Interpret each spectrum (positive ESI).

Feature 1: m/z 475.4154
w [≤ 10 %] | 57.0708 [C4H9+]; 71.0864 [C5H11+]; 85.1020 [C6H13+]; 205.1228 [C13H17O2+]; 121.0650 [C8H9O+]
m [10–40 %] | 167.0704 [C9H11O3+]; 163.1121 [C11H15O+]
s [> 40 %] | 107.0496 [C7H7O+]; 149.0600 [C9H9O2+]
Ion formula C31H55O3+; adduct and structure open. Class: Fatty Acyls. May be an in-source fragment. RT = 40.9 min

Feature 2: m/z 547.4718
w [≤ 10 %] | 432.4591; 506.7184; 405.8405; 151.1752; 64.0733; 71.0868 [C5H11+]; 248.1781; 205.1215; 130.9395
m [10–40 %] | 475.4131; 163.1118 [C11H15O+]; 57.0708 [C4H9+]
s [> 40 %] | 149.0601 [C9H9O2+]; 107.0496 [C7H7O+]; 419.3527 [C27H47O3+]; 167.0706 [C9H11O3+]
Ion formula C35H63O4+; adduct and structure open. Class: Fatty Acyls. RT = 40.9 min

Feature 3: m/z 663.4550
m [10–40 %] | 439.2039
s [> 40 %] | 495.2664; 551.3296 [C34H48O4P+]; 607.3920; 663.4534 [C42H64O4P+ (precursor)]
Putatively Tris(2,4-di-tert-butylphenyl)phosphate (C42H63O4P, [M+H]+): CC(C)(C)c1cc(C(C)(C)C)ccc1OP(=O)(Oc1ccc(C(C)(C)C)cc1C(C)(C)C)Oc1ccc(C(C)(C)C)cc1C(C)(C)C. Compound class: Organic acids and derivatives > Organic phosphoric acids and derivatives. RT = 40.9 min

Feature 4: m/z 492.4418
w [≤ 10 %] | 57.0708 [C4H9+]; 71.0863 [C5H11+]; 85.1019 [C6H13+]; 184.8892
m [10–40 %] | 419.3519; 163.1122 [C11H15O+]
s [> 40 %] | 149.0599 [C9H9O2+]; 107.0496 [C7H7O+]; 167.0704 [C9H11O3+]
Ion C31H58NO3+, likely [M+NH4]+ of C31H54O3; structure open. Class: Fatty Acyls. RT = 40.9 min.
Possible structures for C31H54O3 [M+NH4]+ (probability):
  octadecyl 3-(3-tert-butyl-4-hydroxyphenyl)propanoate, CCCCCCCCCCCCCCCCCCOC(=O)CCc1ccc(O)c(C(C)(C)C)c1: 62%
  tetradecyl 3-(3,5-ditert-butyl-4-hydroxyphenyl)propanoate, CCCCCCCCCCCCCCOC(=O)CCc1cc(C(C)(C)C)c(O)c(C(C)(C)C)c1: 4%
  other: 34%

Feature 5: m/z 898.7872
w [≤ 10 %] | 109.1015 [C8H13+]; 263.2365; 881.7642 [C57H101O6+ (NH3 lost)]; 524.5723; 656.0173; 149.1332 [C11H17+]; 67.0552 [C5H7+]; 71.0703; 184.7908
m [10–40 %] | 95.0862 [C7H11+]; 368.3531 [C23H46NO2+]; 898.7842 [C57H104NO6+ (precursor)]; 81.0704 [C6H9+]
s [> 40 %] | 601.5200; 599.5061 [C39H67O4+]
[M+NH4]+ of TG 54:5, C57H100O6 (rule-based lipid annotation). RT = 41.0 min

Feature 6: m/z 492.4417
w [≤ 10 %] | 71.0864 [C5H11+]; 57.0708 [C4H9+]; 184.8415
m [10–40 %] | 167.0704 [C9H11O3+]; 419.3521; 163.1118 [C11H15O+]
s [> 40 %] | 149.0600 [C9H9O2+]; 107.0497 [C7H7O+]
Ion C31H58NO3+, likely [M+NH4]+ of C31H54O3; structure open. Class: Fatty Acyls. RT = 41.1 min.
Possible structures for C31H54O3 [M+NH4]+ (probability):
  octadecyl 3-(3-tert-butyl-4-hydroxyphenyl)propanoate, CCCCCCCCCCCCCCCCCCOC(=O)CCc1ccc(O)c(C(C)(C)C)c1: 62%
  tetradecyl 3-(3,5-ditert-butyl-4-hydroxyphenyl)propanoate, CCCCCCCCCCCCCCOC(=O)CCc1cc(C(C)(C)C)c(O)c(C(C)(C)C)c1: 4%
  other: 34%

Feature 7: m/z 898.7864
w [≤ 10 %] | 881.7621 [C57H101O6+ (NH3 lost)]; 263.2371; 67.0551 [C5H7+]; 109.1016 [C8H13+]; 121.1015 [C9H13+]; 123.1171 [C9H15+]; 83.0862 [C6H11+]; 135.1172 [C10H15+]; 97.1019 [C7H13+]; 265.2529 [C18H33O+]
m [10–40 %] | 95.0862 [C7H11+]; 898.7877 [C57H104NO6+ (precursor)]; 81.0707 [C6H9+]
s [> 40 %] | 601.5198; 599.5042
triacylglycerol; TG 54:5; C57H100O6; [M+NH4]+. RT = 41.1 min

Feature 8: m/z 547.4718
w [≤ 10 %] | 163.1116 [C11H15O+]; 132.9101; 233.1063
m [10–40 %] | 475.4138; 184.8862; 184.9009; 57.0708 [C4H9+]
s [> 40 %] | 149.0599 [C9H9O2+]; 107.0496 [C7H7O+]; 419.3526; 167.0703 [C9H11O3+]
Ion formula C35H63O4+; adduct and structure open. Class: Fatty Acyls. RT = 41.1 min

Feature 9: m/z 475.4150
w [≤ 10 %] | 57.0709 [C4H9+]; 71.0864 [C5H11+]
m [10–40 %] | 167.0706 [C9H11O3+]; 163.1121 [C11H15O+]
s [> 40 %] | 107.0497 [C7H7O+]; 149.0600 [C9H9O2+]
Ion formula C31H55O3+; adduct and structure open. Class: Fatty Acyls. May be an in-source fragment. RT = 41.1 min

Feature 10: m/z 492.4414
w [≤ 10 %] | 163.1122 [C11H15O+]; 205.1226 [C13H17O2+]; 71.0864 [C5H11+]; 57.0707 [C4H9+]; 85.1020 [C6H13+]
m [10–40 %] | 419.3520
s [> 40 %] | 107.0496 [C7H7O+]; 149.0599 [C9H9O2+]; 167.0707 [C9H11O3+]
Ion C31H58NO3+, likely [M+NH4]+ of C31H54O3; structure open. Class: Fatty Acyls. RT = 41.2 min.
Possible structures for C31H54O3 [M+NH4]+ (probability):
  octadecyl 3-(3-tert-butyl-4-hydroxyphenyl)propanoate, CCCCCCCCCCCCCCCCCCOC(=O)CCc1ccc(O)c(C(C)(C)C)c1: 62%
  tetradecyl 3-(3,5-ditert-butyl-4-hydroxyphenyl)propanoate, CCCCCCCCCCCCCCOC(=O)CCc1cc(C(C)(C)C)c(O)c(C(C)(C)C)c1: 4%
  other: 34%

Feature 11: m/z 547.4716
w [≤ 10 %] | 184.9201; 422.9594; 400.0377; 78.9248; 51.9138
m [10–40 %] | 475.4140; 163.1125 [C11H15O+]; 184.9023; 57.0708 [C4H9+]; 71.0862 [C5H11+]
s [> 40 %] | 149.0601 [C9H9O2+]; 107.0497 [C7H7O+]; 419.3528 [C27H47O3+]; 167.0703 [C9H11O3+]
Ion formula C35H63O4+; adduct and structure open. Class: Fatty Acyls. RT = 41.2 min

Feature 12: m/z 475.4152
w [≤ 10 %] | 57.0708 [C4H9+]; 71.0863 [C5H11+]; 419.3541 [C27H47O3+ (C4H8 lost)]; 205.1222
m [10–40 %] | 167.0704 [C9H11O3+]; 163.1123 [C11H15O+]
s [> 40 %] | 107.0496 [C7H7O+]; 149.0599 [C9H9O2+]
Ion formula C31H55O3+; adduct and structure open. Class: Fatty Acyls. May be an in-source fragment. RT = 41.2 min

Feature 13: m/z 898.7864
w [≤ 10 %] | 263.2366; 67.0552 [C5H7+]; 603.5370 [C39H71O4+]; 109.1016 [C8H13+]; 123.1172 [C9H15+]; 83.0863 [C6H11+]; 121.1017 [C9H13+]; 69.0708 [C5H9+]; 97.1018 [C7H13+]
m [10–40 %] | 81.0706 [C6H9+]; 898.7911 [C57H104NO6+ (precursor)]; 95.0861 [C7H11+]; 881.7587
s [> 40 %] | 601.5196; 599.5044 [C39H67O4+]
[M+NH4]+ of TG 54:5, C57H100O6 (rule-based lipid annotation). RT = 41.3 min

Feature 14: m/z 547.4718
w [≤ 10 %] | 219.1770; 346.6917; 71.9311; 65.0592
m [10–40 %] | 167.0704 [C9H11O3+]; 475.4133; 163.1119 [C11H15O+]
s [> 40 %] | 149.0599 [C9H9O2+]; 107.0497 [C7H7O+]; 419.3529 [C27H47O3+]
Ion formula C35H63O4+; adduct and structure open. Class: Fatty Acyls. RT = 41.3 min

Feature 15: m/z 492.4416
w [≤ 10 %] | 57.0708 [C4H9+]; 475.4150; 71.0864 [C5H11+]; 205.1225 [C13H17O2+]; 325.8543
m [10–40 %] | 167.0706 [C9H11O3+]; 419.3529 [C27H47O3+ (C4H11N lost)]; 163.1118 [C11H15O+]
s [> 40 %] | 149.0600 [C9H9O2+]; 107.0496 [C7H7O+]
Ion C31H58NO3+, likely [M+NH4]+ of C31H54O3; structure open. Class: Fatty Acyls. RT = 41.3 min.
Possible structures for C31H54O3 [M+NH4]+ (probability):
  octadecyl 3-(3-tert-butyl-4-hydroxyphenyl)propanoate, CCCCCCCCCCCCCCCCCCOC(=O)CCc1ccc(O)c(C(C)(C)C)c1: 62%
  tetradecyl 3-(3,5-ditert-butyl-4-hydroxyphenyl)propanoate, CCCCCCCCCCCCCCOC(=O)CCc1cc(C(C)(C)C)c(O)c(C(C)(C)C)c1: 4%
  other: 34%

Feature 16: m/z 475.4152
w [≤ 10 %] | 57.0709 [C4H9+]; 419.3515; 71.0863 [C5H11+]; 205.1221
m [10–40 %] | 167.0706 [C9H11O3+]; 163.1120 [C11H15O+]
s [> 40 %] | 107.0496 [C7H7O+]; 149.0599 [C9H9O2+]
Ion formula C31H55O3+; adduct and structure open. Class: Fatty Acyls. May be an in-source fragment. RT = 41.4 min

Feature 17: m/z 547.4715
w [≤ 10 %] | 442.4092; 457.4537; 366.6800; 262.7882; 131.8642; 50.0100; 69.9188
m [10–40 %] | 475.4167 [C31H55O3+ (C4H8O lost)]; 163.1117 [C11H15O+]
s [> 40 %] | 149.0600 [C9H9O2+]; 107.0497 [C7H7O+]; 419.3529 [C27H47O3+]; 167.0705 [C9H11O3+]
Ion formula C35H63O4+; adduct and structure open. Class: Fatty Acyls. RT = 41.4 min

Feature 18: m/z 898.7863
w [≤ 10 %] | 135.1173 [C10H15+]; 265.2530 [C18H33O+]; 109.1018 [C8H13+]; 261.2214; 83.0863 [C6H11+]; 67.0550 [C5H7+]; 121.1014 [C9H13+]; 97.1018 [C7H13+]; 81.0706 [C6H9+]; 69.0707 [C5H9+]; 93.0704 [C7H9+]; 339.2899 [C21H39O3+]
m [10–40 %] | 601.5195; 881.7555; 95.0860 [C7H11+]; 898.7891 [C57H104NO6+ (precursor)]
s [> 40 %] | 599.5041; 603.5356
Level 3: TG 54:5 | C57H100O6 | [M+NH4]+. RT = 41.5 min

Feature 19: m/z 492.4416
w [≤ 10 %] | 57.0708 [C4H9+]; 205.1220; 85.1020 [C6H13+]
m [10–40 %] | 167.0705 [C9H11O3+]; 419.3511; 163.1118 [C11H15O+]
s [> 40 %] | 107.0497 [C7H7O+]; 149.0600 [C9H9O2+]
Ion C31H58NO3+, likely [M+NH4]+ of C31H54O3; structure open. Class: Fatty Acyls. RT = 41.5 min.
Possible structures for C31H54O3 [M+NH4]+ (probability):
  octadecyl 3-(3-tert-butyl-4-hydroxyphenyl)propanoate, CCCCCCCCCCCCCCCCCCOC(=O)CCc1ccc(O)c(C(C)(C)C)c1: 62%
  tetradecyl 3-(3,5-ditert-butyl-4-hydroxyphenyl)propanoate, CCCCCCCCCCCCCCOC(=O)CCc1cc(C(C)(C)C)c(O)c(C(C)(C)C)c1: 4%
  other: 34%

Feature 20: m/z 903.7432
w [≤ 10 %] | 85.1019 [C6H13+]; 358.9270; 98.0939
m [10–40 %] | 71.0863 [C5H11+]
s [> 40 %] | 903.7404 [C57H100NaO6+ (precursor)]
Ion formula probably C57H100NaO6+. RT = 41.5 min

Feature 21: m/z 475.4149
w [≤ 10 %] | 57.0708 [C4H9+]; 71.0862 [C5H11+]; 85.1019 [C6H13+]; 419.3529 [C27H47O3+ (C4H8 lost)]
m [10–40 %] | 167.0701 [C9H11O3+]; 163.1118 [C11H15O+]
s [> 40 %] | 107.0496 [C7H7O+]; 149.0599 [C9H9O2+]
Ion formula C31H55O3+; adduct and structure open. Class: Fatty Acyls. May be an in-source fragment. RT = 41.5 min

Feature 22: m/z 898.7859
w [≤ 10 %] | 81.0704 [C6H9+]; 881.7480; 95.0861 [C7H11+]; 898.7849 [C57H104NO6+ (precursor)]; 185.0507; 109.1014 [C8H13+]; 83.0863 [C6H11+]; 135.1168 [C10H15+]; 265.2526; 185.0662; 69.0707 [C5H9+]; 97.1015 [C7H13+]; 123.1172 [C9H15+]; 339.2922
m [10–40 %] | 601.5170; 261.2216 [C18H29O+]
s [> 40 %] | 599.5045 [C39H67O4+]; 603.5359 [C39H71O4+]
[M+NH4]+ of TG 54:5, C57H100O6 (rule-based lipid annotation). RT = 41.6 min

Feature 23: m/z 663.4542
w [≤ 10 %] | 325.7958
m [10–40 %] | 439.2042 [C26H32O4P+]
s [> 40 %] | 495.2664; 551.3296 [C34H48O4P+]; 607.3922 [C38H56O4P+ (C4H8 lost)]; 663.4547 [C42H64O4P+ (precursor)]
[M+H]+, C42H63O4P, CC(C)(C)c1ccc(OP(=O)(Oc2ccc(C(C)(C)C)cc2C(C)(C)C)Oc2ccc(C(C)(C)C)cc2C(C)(C)C)c(C(C)(C)C)c1, Tris(2,4-di-tert-butylphenyl)phosphate [level 2]. Class: Organic acids and derivatives / Organic phosphoric acids and derivatives. RT = 41.7 min

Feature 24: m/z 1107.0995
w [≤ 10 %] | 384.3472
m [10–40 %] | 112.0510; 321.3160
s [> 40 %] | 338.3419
Unknown. RT = 41.7 min

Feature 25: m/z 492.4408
w [≤ 10 %] | 71.0864 [C5H11+]; 57.0707 [C4H9+]; 205.1228 [C13H17O2+]; 350.2442; 381.4004; 466.7798
m [10–40 %] | 167.0703 [C9H11O3+]; 419.3516; 163.1113
s [> 40 %] | 149.0599 [C9H9O2+]; 107.0496 [C7H7O+]
Ion C31H58NO3+, likely [M+NH4]+ of C31H54O3; structure open. Class: Fatty Acyls. RT = 41.8 min.
Possible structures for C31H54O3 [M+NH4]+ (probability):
  octadecyl 3-(3-tert-butyl-4-hydroxyphenyl)propanoate, CCCCCCCCCCCCCCCCCCOC(=O)CCc1ccc(O)c(C(C)(C)C)c1: 62%
  tetradecyl 3-(3,5-ditert-butyl-4-hydroxyphenyl)propanoate, CCCCCCCCCCCCCCOC(=O)CCc1cc(C(C)(C)C)c(O)c(C(C)(C)C)c1: 4%
  other: 34%

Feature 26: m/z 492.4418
w [≤ 10 %] | 163.1118 [C11H15O+]; 57.0707 [C4H9+]
m [10–40 %] | 419.3524
s [> 40 %] | 149.0599 [C9H9O2+]; 107.0496 [C7H7O+]; 167.0705 [C9H11O3+]
Ion C31H58NO3+, likely [M+NH4]+ of C31H54O3; structure open. Class: Fatty Acyls. RT = 41.9 min.
Possible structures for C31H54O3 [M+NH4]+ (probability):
  octadecyl 3-(3-tert-butyl-4-hydroxyphenyl)propanoate, CCCCCCCCCCCCCCCCCCOC(=O)CCc1ccc(O)c(C(C)(C)C)c1: 62%
  tetradecyl 3-(3,5-ditert-butyl-4-hydroxyphenyl)propanoate, CCCCCCCCCCCCCCOC(=O)CCc1cc(C(C)(C)C)c(O)c(C(C)(C)C)c1: 4%
  other: 34%

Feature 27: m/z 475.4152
w [≤ 10 %] | 57.0708 [C4H9+]; 71.0863 [C5H11+]; 85.1017 [C6H13+]; 205.1228 [C13H17O2+]; 419.3527 [C27H47O3+ (C4H8 lost)]
m [10–40 %] | 167.0705 [C9H11O3+]; 163.1120 [C11H15O+]
s [> 40 %] | 107.0497 [C7H7O+]; 149.0600 [C9H9O2+]
Ion formula C31H55O3+; adduct and structure open. Class: Fatty Acyls. RT = 41.9 min

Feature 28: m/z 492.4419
w [≤ 10 %] | 205.1232 [C13H17O2+]; 475.4148; 85.1019 [C6H13+]; 71.0863 [C5H11+]; 57.0707 [C4H9+]
m [10–40 %] | 419.3521; 163.1122 [C11H15O+]
s [> 40 %] | 149.0599 [C9H9O2+]; 107.0496 [C7H7O+]; 167.0705 [C9H11O3+]
Ion C31H58NO3+, likely [M+NH4]+ of C31H54O3; structure open. Class: Fatty Acyls. RT = 42.0 min.
Possible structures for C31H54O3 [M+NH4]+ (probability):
  octadecyl 3-(3-tert-butyl-4-hydroxyphenyl)propanoate, CCCCCCCCCCCCCCCCCCOC(=O)CCc1ccc(O)c(C(C)(C)C)c1: 62%
  tetradecyl 3-(3,5-ditert-butyl-4-hydroxyphenyl)propanoate, CCCCCCCCCCCCCCOC(=O)CCc1cc(C(C)(C)C)c(O)c(C(C)(C)C)c1: 4%
  other: 34%

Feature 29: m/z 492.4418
w [≤ 10 %] | 57.0707 [C4H9+]; 71.0864 [C5H11+]; 184.7777; 85.1019 [C6H13+]; 475.4139
m [10–40 %] | 167.0705 [C9H11O3+]; 163.1119 [C11H15O+]
s [> 40 %] | 149.0600 [C9H9O2+]; 107.0496 [C7H7O+]; 419.3525
Ion C31H58NO3+, likely [M+NH4]+ of C31H54O3; structure open. Class: Fatty Acyls. RT = 42.2 min.
Possible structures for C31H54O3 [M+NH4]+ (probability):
  octadecyl 3-(3-tert-butyl-4-hydroxyphenyl)propanoate, CCCCCCCCCCCCCCCCCCOC(=O)CCc1ccc(O)c(C(C)(C)C)c1: 62%
  tetradecyl 3-(3,5-ditert-butyl-4-hydroxyphenyl)propanoate, CCCCCCCCCCCCCCOC(=O)CCc1cc(C(C)(C)C)c(O)c(C(C)(C)C)c1: 4%
  other: 34%

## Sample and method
Sample origin: Halapricum desulfurican
Acquired on: Q Exactive
Material: archaeal cells, intact polar lipids
Strain: HSR12-1
Title: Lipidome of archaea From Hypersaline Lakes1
